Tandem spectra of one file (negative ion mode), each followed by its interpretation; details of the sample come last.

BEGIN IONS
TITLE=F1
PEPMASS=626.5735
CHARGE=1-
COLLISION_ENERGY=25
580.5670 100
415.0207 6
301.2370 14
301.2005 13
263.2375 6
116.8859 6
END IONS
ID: Ion formula C38H76NO5-; adduct and structure open. tR 726 s.
Peaks:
- 263.2375: C18H31O-
- 580.5670: C37H74NO3- (CH2O2 lost)

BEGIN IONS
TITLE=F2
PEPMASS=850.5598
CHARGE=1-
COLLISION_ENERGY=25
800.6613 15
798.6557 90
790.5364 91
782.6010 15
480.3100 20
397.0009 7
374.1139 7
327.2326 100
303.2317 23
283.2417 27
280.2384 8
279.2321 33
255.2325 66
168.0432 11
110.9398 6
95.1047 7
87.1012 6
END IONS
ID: Level 3: PC 38:6 | C46H80NO8P | [M+HCOO]-. Sum composition; the individual chains are not resolved. tR 727 s.
Peaks:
- 168.0432: C4H11NO4P-
- 255.2325: C16H31O2-
- 279.2321: C18H31O2-
- 327.2326: C22H31O2-
- 480.3100: C23H47NO7P-
- 790.5364: C45H77NO8P- (C2H4O2 lost)

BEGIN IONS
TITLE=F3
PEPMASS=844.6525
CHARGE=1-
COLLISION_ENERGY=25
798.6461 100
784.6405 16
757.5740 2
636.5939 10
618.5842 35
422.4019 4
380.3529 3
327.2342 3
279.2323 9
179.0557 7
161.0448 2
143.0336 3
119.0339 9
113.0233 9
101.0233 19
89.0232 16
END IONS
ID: Ion formula C47H90NO11-; adduct and structure open. tR 728 s.
Peaks:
- 179.0557: C6H11O6-
- 279.2323: C18H31O2-
- 618.5842: C40H76NO3-
- 636.5939: C40H78NO4-
- 798.6461: C46H88NO9- (CH2O2 lost)

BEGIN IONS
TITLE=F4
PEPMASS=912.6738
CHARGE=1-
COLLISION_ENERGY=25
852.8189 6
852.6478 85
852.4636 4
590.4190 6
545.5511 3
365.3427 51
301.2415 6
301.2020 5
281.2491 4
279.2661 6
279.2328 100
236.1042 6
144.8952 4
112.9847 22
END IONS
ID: PC 18:2_24:1, C50H94NO8P, [M+HCOO]-; phosphatidylcholine by its class-specific fragments. Chain lengths come from the fragments; sn-positions and double-bond positions are open. tR 730 s.
Peaks:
- 279.2328: C18H31O2-
- 281.2491: C18H33O2-
- 301.2020: C16H29O5-
- 365.3427: C24H45O2-
- 590.4190: C31H61NO7P-
- 852.6478: C49H91NO8P- (C2H4O2 lost)

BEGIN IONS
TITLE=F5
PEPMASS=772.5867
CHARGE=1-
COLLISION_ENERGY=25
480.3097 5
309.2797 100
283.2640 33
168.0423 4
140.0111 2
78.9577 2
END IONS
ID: Lipid: PE 18:0_20:1 (C43H84NO8P, [M-H]-). tR 731 s.
Peaks:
- 283.2640: C18H35O2-
- 309.2797: C20H37O2-
- 480.3097: C23H47NO7P-

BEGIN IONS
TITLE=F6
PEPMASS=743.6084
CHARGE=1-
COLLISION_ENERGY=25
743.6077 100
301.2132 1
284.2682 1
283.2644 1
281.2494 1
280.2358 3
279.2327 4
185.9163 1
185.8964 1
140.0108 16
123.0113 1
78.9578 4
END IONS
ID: Lipid PE-Cer 40:1;O2 (C42H85N2O6P, [M-H]-); chains and positions are not fixed. tR 732 s.
Peaks:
- 140.0108: C2H7NO4P-
- 279.2327: C18H31O2-
- 283.2644: C18H35O2-
- 743.6077: C42H84N2O6P- precursor

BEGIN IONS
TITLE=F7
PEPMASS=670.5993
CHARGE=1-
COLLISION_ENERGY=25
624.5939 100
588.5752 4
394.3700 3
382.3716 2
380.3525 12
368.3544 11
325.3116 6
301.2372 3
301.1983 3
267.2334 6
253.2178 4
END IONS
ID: Ion formula C40H80NO6-; adduct and structure open. Likely class: Sphingolipids. tR 734 s.
Peaks:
- 253.2178: C16H29O2-
- 267.2334: C17H31O2-
- 325.3116: C21H41O2-
- 380.3525: C24H46NO2-
- 624.5939: C39H78NO4- (CH2O2 lost)

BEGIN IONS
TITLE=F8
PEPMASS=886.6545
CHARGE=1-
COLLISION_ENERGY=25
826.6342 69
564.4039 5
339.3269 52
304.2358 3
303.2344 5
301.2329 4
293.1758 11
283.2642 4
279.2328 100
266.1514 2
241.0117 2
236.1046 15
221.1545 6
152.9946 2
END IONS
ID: Head-group and chain ions give phosphatidylcholine: PC 18:2_22:0, C48H92NO8P, [M+HCOO]-. tR 734 s.
Peaks:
- 221.1545: C14H21O2-
- 236.1046: C9H19NO4P-
- 279.2328: C18H31O2-
- 283.2642: C18H35O2-
- 293.1758: C17H25O4-
- 339.3269: C22H43O2-
- 564.4039: C29H59NO7P-
- 826.6342: C47H89NO8P- (C2H4O2 lost)

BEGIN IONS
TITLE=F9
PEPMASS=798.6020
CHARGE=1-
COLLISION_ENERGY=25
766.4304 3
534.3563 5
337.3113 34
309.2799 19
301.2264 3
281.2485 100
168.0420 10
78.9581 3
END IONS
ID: [M-H]- of PE 40:2, C45H86NO8P (rule-based lipid annotation). Sum composition; the individual chains are not resolved. tR 735 s.
Peaks:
- 168.0420: C4H11NO4P-
- 281.2485: C18H33O2-
- 309.2799: C20H37O2-
- 337.3113: C22H41O2-
- 534.3563: C27H53NO7P-

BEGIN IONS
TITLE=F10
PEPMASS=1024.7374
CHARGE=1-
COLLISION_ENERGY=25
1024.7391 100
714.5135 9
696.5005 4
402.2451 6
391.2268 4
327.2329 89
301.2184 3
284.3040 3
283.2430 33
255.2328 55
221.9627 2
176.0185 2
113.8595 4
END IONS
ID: Likely formula C61H104NO9P ([M-H]-, ion C61H103NO9P-). tR 736 s.
Peaks:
- 255.2328: C16H31O2-
- 283.2430: C21H31-
- 327.2329: C22H31O2-
- 391.2268: C26H31O3-
- 714.5135: C47H71O3P-•
- 1024.7391: C61H103NO9P- precursor
Ranked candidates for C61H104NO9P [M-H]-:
- CCC=CCC=CCC=CCC=CCC=CCC=CCCC(=O)OC(COC(=O)CCCCCCCCCCCCCCC)COP(=O)(O)OCCNC(=O)CCCCCCCC=CCC=CCCCCC (0.46)
- CCC=CCC=CCC=CCC=CCC=CCC=CCCC(=O)OCC(COP(=O)(O)OCCNC(=O)CCCCCCCC=CCC=CCCCCC)OC(=O)CCCCCCCCCCCCCCC (0.11)
- something else (0.43)

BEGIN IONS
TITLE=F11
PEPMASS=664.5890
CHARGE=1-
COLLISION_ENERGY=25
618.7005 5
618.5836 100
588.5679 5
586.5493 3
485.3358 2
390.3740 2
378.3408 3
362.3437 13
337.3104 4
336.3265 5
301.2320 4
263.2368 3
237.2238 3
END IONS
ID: Ion formula C41H78NO5-; adduct and structure open. tR 736 s.
Peaks:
- 336.3265: C22H42NO-
- 337.3104: C22H41O2-
- 618.5836: C40H76NO3- (CH2O2 lost)

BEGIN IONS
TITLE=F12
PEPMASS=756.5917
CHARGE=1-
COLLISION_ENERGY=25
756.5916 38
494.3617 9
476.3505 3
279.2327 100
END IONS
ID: Likely formula C43H84NO7P ([M-H]-, ion C43H83NO7P-). tR 736 s.
Peaks:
- 279.2327: C18H31O2-
- 494.3617: C25H53NO6P-
- 756.5916: C43H83NO7P- precursor

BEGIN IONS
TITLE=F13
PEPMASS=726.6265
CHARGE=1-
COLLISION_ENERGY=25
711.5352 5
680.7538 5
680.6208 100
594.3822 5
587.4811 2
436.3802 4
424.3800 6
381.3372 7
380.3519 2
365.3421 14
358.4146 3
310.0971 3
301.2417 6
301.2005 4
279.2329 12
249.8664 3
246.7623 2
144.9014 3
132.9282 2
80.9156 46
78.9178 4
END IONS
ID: Ion formula C43H84NO7-; adduct and structure open. Likely class: Sphingolipids. tR 738 s.
Peaks:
- 279.2329: C18H31O2-
- 365.3421: C24H45O2-
- 381.3372: C24H45O3-
- 424.3800: C26H50NO3-
- 680.6208: C42H82NO5- (CH2O2 lost)

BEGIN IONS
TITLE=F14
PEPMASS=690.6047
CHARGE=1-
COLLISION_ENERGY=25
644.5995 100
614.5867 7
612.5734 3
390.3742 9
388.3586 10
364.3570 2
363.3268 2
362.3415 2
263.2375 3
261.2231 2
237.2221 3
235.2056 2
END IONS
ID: Ion formula C43H80NO5-; adduct and structure open. tR 739 s.
Peaks:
- 388.3586: C26H46NO-
- 390.3742: C26H48NO-
- 614.5867: C41H76NO2- (C2H4O3 lost)
- 644.5995: C42H78NO3- (CH2O2 lost)

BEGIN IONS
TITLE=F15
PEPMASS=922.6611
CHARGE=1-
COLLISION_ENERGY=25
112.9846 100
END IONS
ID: Ion formula C50H93NNaO12-; adduct and structure open. This ion alone may not settle the call. tR 739 s.
Peaks:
- 112.9846: C2H2NaO4-

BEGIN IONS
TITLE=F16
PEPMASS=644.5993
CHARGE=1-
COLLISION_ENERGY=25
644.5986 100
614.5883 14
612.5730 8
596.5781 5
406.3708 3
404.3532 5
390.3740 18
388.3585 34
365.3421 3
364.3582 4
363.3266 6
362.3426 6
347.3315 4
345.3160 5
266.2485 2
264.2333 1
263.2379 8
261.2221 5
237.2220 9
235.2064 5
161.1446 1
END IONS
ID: Ion formula C42H78NO3-; adduct and structure open. tR 740 s.
Peaks:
- 235.2064: C16H27O-
- 237.2220: C16H29O-
- 261.2221: C18H29O-
- 263.2379: C18H31O-
- 266.2485: C17H32NO-
- 345.3160: C24H41O-
- 347.3315: C24H43O-
- 362.3426: C24H44NO-
- 363.3266: C24H43O2-
- 364.3582: C24H46NO-
- 365.3421: C24H45O2-
- 388.3585: C26H46NO-
- 390.3740: C26H48NO-
- 404.3532: C26H46NO2-
- 596.5781: C41H74NO- (CH4O2 lost)
- 612.5730: C41H74NO2- (CH4O lost)
- 614.5883: C41H76NO2- (CH2O lost)
- 644.5986: C42H78NO3- precursor

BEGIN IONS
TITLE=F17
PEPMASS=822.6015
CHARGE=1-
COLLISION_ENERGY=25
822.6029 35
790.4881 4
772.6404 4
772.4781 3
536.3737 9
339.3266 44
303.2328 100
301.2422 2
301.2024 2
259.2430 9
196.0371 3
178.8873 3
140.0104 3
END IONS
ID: Lipid: PE 20:4_22:0 (C47H86NO8P, [M-H]-). tR 740 s.
Peaks:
- 259.2430: C19H31-
- 303.2328: C20H31O2-
- 339.3266: C22H43O2-
- 822.6029: C47H85NO8P- precursor

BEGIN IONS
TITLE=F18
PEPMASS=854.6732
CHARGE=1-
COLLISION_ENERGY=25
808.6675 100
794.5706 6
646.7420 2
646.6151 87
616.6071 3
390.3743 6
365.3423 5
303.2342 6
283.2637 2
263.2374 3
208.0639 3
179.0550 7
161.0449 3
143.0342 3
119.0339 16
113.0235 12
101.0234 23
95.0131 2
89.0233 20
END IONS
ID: Ion formula C49H92NO10-; adduct and structure open. tR 741 s.
Peaks:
- 101.0234: C4H5O3-
- 113.0235: C5H5O3-
- 365.3423: C24H45O2-
- 390.3743: C26H48NO-
- 646.6151: C42H80NO3-
- 808.6675: C48H90NO8- (CH2O2 lost)

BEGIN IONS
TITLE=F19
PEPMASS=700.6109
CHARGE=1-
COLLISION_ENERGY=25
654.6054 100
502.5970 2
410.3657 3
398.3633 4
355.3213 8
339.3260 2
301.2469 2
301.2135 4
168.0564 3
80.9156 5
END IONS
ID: Ion formula C41H82NO7-; adduct and structure open. tR 742 s.
Peaks:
- 355.3213: C22H43O3-
- 398.3633: C24H48NO3-
- 654.6054: C40H80NO5- (CH2O2 lost)

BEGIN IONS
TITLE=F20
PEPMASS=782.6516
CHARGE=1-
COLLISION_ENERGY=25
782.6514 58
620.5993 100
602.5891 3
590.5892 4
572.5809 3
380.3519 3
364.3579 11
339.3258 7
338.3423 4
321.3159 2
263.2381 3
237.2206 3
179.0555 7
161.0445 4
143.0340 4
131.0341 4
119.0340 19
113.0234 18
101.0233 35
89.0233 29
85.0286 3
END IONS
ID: Lipid HexCer 40:1;O2 (C46H89NO8, [M-H]-); chains and positions are not fixed. tR 743 s.
Peaks:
- 113.0234: C5H5O3-
- 119.0340: C4H7O4-
- 143.0340: C6H7O4-
- 161.0445: C6H9O5-
- 179.0555: C6H11O6-
- 339.3258: C22H43O2-
- 364.3579: C24H46NO-
- 620.5993: C40H78NO3-
- 782.6514: C46H88NO8- precursor

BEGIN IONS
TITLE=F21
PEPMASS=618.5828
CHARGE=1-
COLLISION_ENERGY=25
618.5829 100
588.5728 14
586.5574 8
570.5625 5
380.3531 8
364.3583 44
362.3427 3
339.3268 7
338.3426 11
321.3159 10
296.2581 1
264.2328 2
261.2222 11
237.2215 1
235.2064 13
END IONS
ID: Ion formula C40H76NO3-; adduct and structure open. tR 744 s.
Peaks:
- 235.2064: C16H27O-
- 261.2222: C18H29O-
- 264.2328: C17H30NO-
- 321.3159: C22H41O-
- 338.3426: C22H44NO-
- 339.3268: C22H43O2-
- 362.3427: C24H44NO-
- 364.3583: C24H46NO-
- 380.3531: C24H46NO2-
- 570.5625: C39H72NO- (CH4O2 lost)
- 586.5574: C39H72NO2- (CH4O lost)
- 588.5728: C39H74NO2- (CH2O lost)
- 618.5829: C40H76NO3- precursor

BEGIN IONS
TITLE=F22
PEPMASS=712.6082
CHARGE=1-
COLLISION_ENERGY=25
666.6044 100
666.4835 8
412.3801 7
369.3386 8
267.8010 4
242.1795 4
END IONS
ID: Ion formula C42H82NO7-; adduct and structure open. tR 745 s.
Peaks:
- 412.3801: C25H50NO3-
- 666.6044: C41H80NO5- (CH2O2 lost)

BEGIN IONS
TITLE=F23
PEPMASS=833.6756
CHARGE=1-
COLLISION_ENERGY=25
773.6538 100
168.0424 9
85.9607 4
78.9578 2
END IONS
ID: Lipid SM 40:0;O2 (C45H93N2O6P, [M+HCOO]-); chains and positions are not fixed. tR 746 s.
Peaks:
- 168.0424: C4H11NO4P-
- 773.6538: C44H90N2O6P- (C2H4O2 lost)

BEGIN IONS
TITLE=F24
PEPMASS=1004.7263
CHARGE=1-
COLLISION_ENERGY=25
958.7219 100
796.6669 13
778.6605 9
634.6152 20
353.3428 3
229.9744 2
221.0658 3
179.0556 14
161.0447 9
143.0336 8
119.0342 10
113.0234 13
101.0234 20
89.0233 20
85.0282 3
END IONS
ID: Ion formula C54H102NO15-; adduct and structure open. Likely class: Sphingolipids. tR 746 s.
Peaks:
- 101.0234: C4H5O3-
- 113.0234: C5H5O3-
- 119.0342: C4H7O4-
- 161.0447: C6H9O5-
- 179.0556: C6H11O6-
- 634.6152: C41H80NO3-
- 796.6669: C47H90NO8-
- 958.7219: C53H100NO13- (CH2O2 lost)

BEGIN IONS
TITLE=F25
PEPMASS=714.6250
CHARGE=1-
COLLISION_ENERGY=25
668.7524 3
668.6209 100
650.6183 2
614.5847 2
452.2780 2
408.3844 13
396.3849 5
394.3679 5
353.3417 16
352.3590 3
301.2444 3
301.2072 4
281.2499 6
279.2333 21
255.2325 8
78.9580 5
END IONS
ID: Ion formula C42H84NO7-; adduct and structure open. Likely class: Sphingolipids. tR 753 s.
Peaks:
- 255.2325: C16H31O2-
- 279.2333: C18H31O2-
- 353.3417: C23H45O2-
- 394.3679: C25H48NO2-
- 396.3849: C25H50NO2-
- 408.3844: C26H50NO2-
- 668.6209: C41H82NO5- (CH2O2 lost)

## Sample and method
Organism: Mus musculus
Instrument: Thermo Q Exactive Plus Orbitrap
Treatment: 24 h fasting then N-acetylcysteine
Genotype: wild type
Method: negative mode, reversed phase C18
Material: liver
Time: 3 h NAC
Study: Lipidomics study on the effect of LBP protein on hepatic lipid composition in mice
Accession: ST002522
